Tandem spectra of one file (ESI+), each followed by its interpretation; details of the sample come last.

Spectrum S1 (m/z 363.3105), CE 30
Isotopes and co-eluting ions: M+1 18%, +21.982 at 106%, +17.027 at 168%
strong (>30%): 89.0597 133.0858
medium (5-30%): 57.0699 [C4H9+] 71.0855 [C5H11+] 85.1012 [C6H13+] 130.0862 195.1230 [C8H19O5+]
weak (<5%): 69.0699 [C5H9+] 73.0648 [C4H9O+] 97.1012 [C7H13+] 107.0704 [C4H11O3+] 151.0967 [C6H15O4+] 177.1120
Annotation?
C20H42O5, seen as [M+H]+. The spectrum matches 3,6,9,12-Tetraoxatetracosan-1-ol, CCCCCCCCCCCCOCCOCCOCCOCCO (MSI level 2). Branching and double-bond position are not determined by this spectrum. Retention time: 6.5 min.

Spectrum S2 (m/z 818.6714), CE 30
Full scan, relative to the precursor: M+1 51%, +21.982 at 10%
strong (>30%): 89.0597 264.2686 [C18H34N+] 282.2791 [C18H36NO+] 300.2897 [C18H38NO2+] 620.5976 [C40H78NO3+] 638.6083 [C40H80NO4+]
medium (5-30%): 87.0440 [C4H7O2+] 95.0855 [C7H11+] 133.0859 184.0733 [C9H12O4+•] 252.2684 [C17H34N+] 255.2319 [C16H31O2+] 265.2514 309.2781 [C20H37O2+] 318.3008 [C18H40NO3+] 356.3519 [C22H46NO2+] 602.5861 639.6112
weak (<5%): 90.0548 93.0700 109.1012 121.1016 177.1122 270.2800 283.2841 307.2630 [C20H35O2+] 310.2811 621.5977
What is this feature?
Likely formula C46H91NO10 ([M+H]+, ion C46H92NO10+). Confidence 0.99. Retention time: 6.6 min.

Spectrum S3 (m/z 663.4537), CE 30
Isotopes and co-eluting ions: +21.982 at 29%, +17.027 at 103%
strong (>30%): 495.2658 [C30H40O4P+] 551.3286 [C34H48O4P+]
medium (5-30%): 439.2032 [C26H32O4P+] 496.2694 607.3915 [C38H56O4P+]
weak (<5%): 89.0597 383.1414 [C22H24O4P+] 552.3303 663.4576 [C42H64O4P+ (precursor)]
Best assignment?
[M+H]+ of Tris(2,4-di-tert-butylphenyl)phosphate (C42H63O4P); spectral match. CC(C)(C)c1ccc(OP(=O)(Oc2ccc(C(C)(C)C)cc2C(C)(C)C)Oc2ccc(C(C)(C)C)cc2C(C)(C)C)c(C(C)(C)C)c1. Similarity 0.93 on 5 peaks. Retention time: 6.6 min.

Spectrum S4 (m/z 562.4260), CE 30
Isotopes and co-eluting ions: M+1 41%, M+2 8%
strong (>30%): 562.4252 [C37H56NO3+ (precursor)]
medium (5-30%): 294.1124 [C18H16NO3+] 295.1203 [C18H17NO3+•] 306.2796 [C20H36NO+] 308.1282 [C19H18NO3+]
weak (<5%): 62.0601 [C2H8NO+] 174.0911 [C11H12NO+] 188.1073 [C12H14NO+] 280.0972 [C17H14NO3+] 309.1355 [C19H19NO3+•] 322.1440 [C20H20NO3+] 336.1605 350.1753 [C22H24NO3+] 364.1901 [C23H26NO3+] 378.2059 [C24H28NO3+] 392.2223 [C25H30NO3+] 406.2372 [C26H32NO3+] 420.2533 [C27H34NO3+] 434.2694 [C28H36NO3+] 448.2841 [C29H38NO3+] 462.3002 [C30H40NO3+] 476.3160 [C31H42NO3+] 490.3319 [C32H44NO3+] 504.3470 [C33H46NO3+] 518.3636 [C34H48NO3+] 530.3978 [C36H52NO2+] 546.3952 [C36H52NO3+] 547.4016 [C36H53NO3+•]
Identity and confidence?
Formula only (level 4): ion C37H56NO3+; adduct uncertain. Retention time: 6.6 min.

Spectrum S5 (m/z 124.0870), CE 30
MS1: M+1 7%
strong (>30%): 124.0869 [C6H10N3+ (precursor)]
weak (<5%): 42.0338 [C2H4N+] 83.0604 [C4H7N2+]
Best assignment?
Ion formula C6H10N3+; adduct and structure open. Confidence 0.98. Retention time: 6.6 min.

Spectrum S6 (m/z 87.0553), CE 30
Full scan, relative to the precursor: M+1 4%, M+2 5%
strong (>30%): 46.0288 [CH4NO+] 87.0553 [C3H7N2O+ (precursor)]
medium (5-30%): 42.0338 [C2H4N+] 46.0651 59.0604 [C2H7N2+] 60.0444 [C2H6NO+]
weak (<5%): 43.0180 70.0653
Identity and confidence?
Ion formula C3H7N2O+; adduct and structure open. Confidence 1.00. Retention time: 6.6 min.

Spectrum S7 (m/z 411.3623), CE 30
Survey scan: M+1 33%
strong (>30%): 83.0855 [C6H11+] 97.0648 [C6H9O+]
medium (5-30%): 55.0542 [C4H7+] 57.0699 [C4H9+] 69.0699 [C5H9+] 71.0855 [C5H11+] 81.0698 [C6H9+] 97.1011 [C7H13+] 109.0647 [C7H9O+] 411.3627 [C29H47O+ (precursor)]
weak (<5%): 83.0492 95.0856 139.1485 327.2696
Best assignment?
Ion formula C29H47O+; adduct and structure open. Class: Steroids and steroid derivatives. Confidence 1.00. Retention time: 6.6 min.

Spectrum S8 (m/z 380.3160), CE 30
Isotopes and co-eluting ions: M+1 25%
strong (>30%): 72.0808 [C4H10N+] 118.0862 [C5H12NO2+]
medium (5-30%): 81.0699 [C6H9+] 95.0855 [C7H11+] 109.1012 [C8H13+] 334.3100 [C22H40NO+]
weak (<5%): 55.0543 67.0543 [C5H7+] 69.0701 83.0854 89.0596 121.1010 123.1167 133.1010 137.1327 147.1172 161.1333 245.2264 [C18H29+]
Best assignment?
Likely formula C23H41NO3 ([M+H]+, ion C23H42NO3+). Confidence 0.97. Retention time: 6.6 min.

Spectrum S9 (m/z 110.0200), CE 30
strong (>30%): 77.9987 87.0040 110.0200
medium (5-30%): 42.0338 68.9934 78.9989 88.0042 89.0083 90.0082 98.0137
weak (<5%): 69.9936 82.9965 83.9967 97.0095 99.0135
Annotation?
No confident match or formula. Retention time: 6.7 min.

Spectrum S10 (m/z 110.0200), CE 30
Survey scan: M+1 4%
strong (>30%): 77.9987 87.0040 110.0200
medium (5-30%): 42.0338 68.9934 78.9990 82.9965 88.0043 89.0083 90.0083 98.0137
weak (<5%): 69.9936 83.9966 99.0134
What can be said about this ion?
Unassigned. Retention time: 6.7 min.

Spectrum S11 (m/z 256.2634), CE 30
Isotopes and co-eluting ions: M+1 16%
strong (>30%): 256.2632 [C16H34NO+ (precursor)]
weak (<5%): 57.0699 [C4H9+] 71.0856 [C5H11+] 74.0601 [C3H8NO+] 88.0757 [C4H10NO+] 102.0912 [C5H12NO+] 116.1072 [C6H14NO+]
Annotation?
Level 2: Palmitamide | C16H33NO | [M+H]+ | C(CCCCCC)CCCCCCCCC(N)=O Shorthand FA 16:0 amide. Chain isomers are possible. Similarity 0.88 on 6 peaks. Retention time: 6.7 min.

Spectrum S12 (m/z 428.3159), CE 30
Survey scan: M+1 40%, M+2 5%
strong (>30%): 120.0808 [C8H10N+] 166.0862 [C9H12NO2+]
medium (5-30%): 81.0699 [C6H9+] 95.0855 [C7H11+] 165.0910 [C10H13O2+]
weak (<5%): 57.0700 67.0542 71.0856 83.0854 97.1010 109.1013 [C8H13+] 121.1014 123.1168 133.1015 149.0598 161.1329 163.1117 191.1069 205.1229 245.2262 382.3108
What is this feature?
Likely formula C27H41NO3 ([M+H]+, ion C27H42NO3+). Confidence 0.93. Retention time: 6.8 min.

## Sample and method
Source: Lacticaseibacillus casei
Acquired on: Thermo Orbitrap Exploris 120
Sample metadata: treatment: hydrogen peroxide oxidative stress; material: bacterial cells; dose: 1.5 mM; method: positive ion mode, reversed phase; medium: MRS; genotype: wild type; time: 2 hours
Project: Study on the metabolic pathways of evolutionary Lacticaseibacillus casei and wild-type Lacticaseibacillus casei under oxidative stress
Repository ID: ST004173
